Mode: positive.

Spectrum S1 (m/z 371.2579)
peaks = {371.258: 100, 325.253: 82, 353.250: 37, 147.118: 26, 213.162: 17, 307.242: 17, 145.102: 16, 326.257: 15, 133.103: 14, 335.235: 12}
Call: The ion is C24H35O3+. Possibly formed in the source. Observed at 5.3 min.

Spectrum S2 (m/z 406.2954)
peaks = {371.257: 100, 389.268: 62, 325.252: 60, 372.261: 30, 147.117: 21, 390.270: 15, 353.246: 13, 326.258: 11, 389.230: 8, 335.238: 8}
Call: The ion is C24H40NO4+. Observed at 5.3 min.

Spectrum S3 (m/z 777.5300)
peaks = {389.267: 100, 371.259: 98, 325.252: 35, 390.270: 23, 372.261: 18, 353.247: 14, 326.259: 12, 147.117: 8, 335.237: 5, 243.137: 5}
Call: The ion is C48H73O8+. Observed at 5.3 min.

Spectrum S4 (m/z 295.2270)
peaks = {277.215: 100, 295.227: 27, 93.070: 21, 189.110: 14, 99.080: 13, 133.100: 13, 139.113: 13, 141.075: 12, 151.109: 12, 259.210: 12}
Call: The ion is C18H31O3+. Observed at 5.4 min.

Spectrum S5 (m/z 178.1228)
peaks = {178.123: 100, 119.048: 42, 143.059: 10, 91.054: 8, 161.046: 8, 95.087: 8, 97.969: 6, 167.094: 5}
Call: The ion is C11H16NO+. Observed at 5.8 min.

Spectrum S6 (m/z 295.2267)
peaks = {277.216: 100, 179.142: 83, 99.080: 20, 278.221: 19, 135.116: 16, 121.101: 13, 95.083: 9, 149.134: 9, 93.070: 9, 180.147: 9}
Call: [M+H]+ of FA 18:3;O, C18H30O3; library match, given at the level the spectrum supports. The places of the oxygens and of any double bond are not determined. Observed at 6.2 min.

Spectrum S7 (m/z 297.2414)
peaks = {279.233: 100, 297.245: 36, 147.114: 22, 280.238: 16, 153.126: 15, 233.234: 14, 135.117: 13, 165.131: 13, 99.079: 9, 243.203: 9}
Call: Peaks explained: 279.233 C18H31O2+, 153.126 C10H17O+, 135.117 C10H15+. The ion is C18H33O3+. Observed at 6.4 min.

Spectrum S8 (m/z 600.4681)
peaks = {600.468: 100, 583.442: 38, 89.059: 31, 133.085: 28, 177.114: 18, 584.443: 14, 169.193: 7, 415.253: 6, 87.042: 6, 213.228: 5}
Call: Main product ions: 583.442 C30H63O10+, 89.059 C4H9O2+. The ion is C30H66NO10+. Class: Organooxygen compounds. Observed at 6.7 min.

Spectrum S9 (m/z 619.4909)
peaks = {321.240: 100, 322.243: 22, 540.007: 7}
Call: The ion is C36H68NaO6+. Observed at 6.7 min.

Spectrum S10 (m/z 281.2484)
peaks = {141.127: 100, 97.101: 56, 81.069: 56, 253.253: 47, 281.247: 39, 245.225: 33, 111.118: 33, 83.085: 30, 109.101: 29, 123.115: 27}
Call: The ion is C18H33O2+. Observed at 6.7 min.

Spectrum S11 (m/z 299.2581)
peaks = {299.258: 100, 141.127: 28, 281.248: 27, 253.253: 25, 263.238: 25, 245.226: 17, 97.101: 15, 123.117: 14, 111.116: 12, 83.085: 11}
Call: Peaks explained: 281.248 C18H33O2+, 245.226 C18H29+, 141.127 C9H17O+, 97.101 C7H13+. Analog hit: FA 18:2 | [M+H]+ | delta +18.0106 | +H2O. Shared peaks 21, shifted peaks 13. Ion formula C18H35O3+. The link is tentative. Observed at 6.8 min.

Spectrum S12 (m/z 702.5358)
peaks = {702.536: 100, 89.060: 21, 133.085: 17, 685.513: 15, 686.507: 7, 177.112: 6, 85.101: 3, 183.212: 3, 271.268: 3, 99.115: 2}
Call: The ion is C35H76NO12+. Class: Organooxygen compounds. Observed at 6.9 min.

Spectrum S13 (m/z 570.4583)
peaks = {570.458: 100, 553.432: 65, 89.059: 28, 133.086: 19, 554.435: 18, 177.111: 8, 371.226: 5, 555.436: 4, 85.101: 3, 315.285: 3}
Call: C29H64NO9+; most likely C29H60O9 as [M+NH4]+. No structure assigned. Class: Organooxygen compounds. Observed at 7.0 min.
Structure candidates for C29H60O9 [M+NH4]+, most likely first: CCCCCCCCCCCCCOCCOCCOCCOCCOCCOCCOCCOCCO (0.33) | CC(C)CCCCCCCCCCOCCOCCOCCOCCOCCOCCOCCOCCO (0.07) | something else (0.60)

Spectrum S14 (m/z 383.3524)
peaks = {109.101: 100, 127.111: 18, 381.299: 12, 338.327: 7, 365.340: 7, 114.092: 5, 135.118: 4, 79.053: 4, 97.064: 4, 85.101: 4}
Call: C24H47O3+; most likely C24H46O3 as [M+H]+. No structure assigned. Observed at 7.9 min.

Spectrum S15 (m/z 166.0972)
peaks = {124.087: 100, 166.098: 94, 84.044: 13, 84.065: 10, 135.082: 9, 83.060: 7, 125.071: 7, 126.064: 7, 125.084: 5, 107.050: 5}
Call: Fragment formulas: 125.071 C6H9N2O+, 124.087 C6H10N3+, 84.044 C4H6NO+, 83.060 C4H7N2+. C8H12N3O+; most likely C8H11N3O as [M+H]+. No structure assigned. Class: Organonitrogen compounds. Observed at 8.4 min.
Structure candidates for C8H11N3O [M+H]+, most likely first: N-(4,6-dimethylpyrimidin-2-yl)acetamide, CC(=O)Nc1nc(C)cc(C)n1 (0.05) | N-(2,5-dimethylpyrimidin-4-yl)acetamide, CC(=O)Nc1nc(C)ncc1C (in silico) (0.05) | something else (0.90)

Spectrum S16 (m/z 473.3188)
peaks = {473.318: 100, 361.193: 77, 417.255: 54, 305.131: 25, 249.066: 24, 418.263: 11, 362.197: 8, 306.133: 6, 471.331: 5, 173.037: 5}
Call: C29H46O3P+; most likely C29H45O3P as [M+H]+. No structure assigned. Observed at 8.4 min.
Structure candidates for C29H45O3P [M+H]+, most likely first: CC(C)(C)c1ccc(OP(C)(=O)Oc2ccc(C(C)(C)C)cc2C(C)(C)C)c(C(C)(C)C)c1 (0.25) | bis(2,4-ditert-butylphenyl) methyl phosphite, COP(Oc1ccc(C(C)(C)C)cc1C(C)(C)C)Oc1ccc(C(C)(C)C)cc1C(C)(C)C (0.14) | Cc1cc(C(C)(C)C)c(OP(O)Oc2ccc(C(C)(C)C)cc2C(C)(C)C)c(C(C)(C)C)c1 (0.11) | something else (0.50)

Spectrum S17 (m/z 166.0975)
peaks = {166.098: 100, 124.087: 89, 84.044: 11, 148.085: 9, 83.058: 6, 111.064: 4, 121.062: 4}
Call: C8H12N3O+; most likely C8H11N3O as [M+H]+. No structure assigned. Class: Organonitrogen compounds. Observed at 9.3 min.
Structure candidates for C8H11N3O [M+H]+, most likely first: N-(4,6-dimethylpyrimidin-2-yl)acetamide, CC(=O)Nc1nc(C)cc(C)n1 (0.05) | N-(2,5-dimethylpyrimidin-4-yl)acetamide, CC(=O)Nc1nc(C)ncc1C (in silico) (0.05) | something else (0.90)

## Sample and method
Species: Homo sapiens
Mass spectrometer: maXis
Study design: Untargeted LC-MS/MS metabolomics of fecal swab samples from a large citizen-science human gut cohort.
Material: feces
Clinical group: unhealthy (not otherwise specified)
Extract: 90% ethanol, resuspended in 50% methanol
Dataset: AmericanGut3K dataset
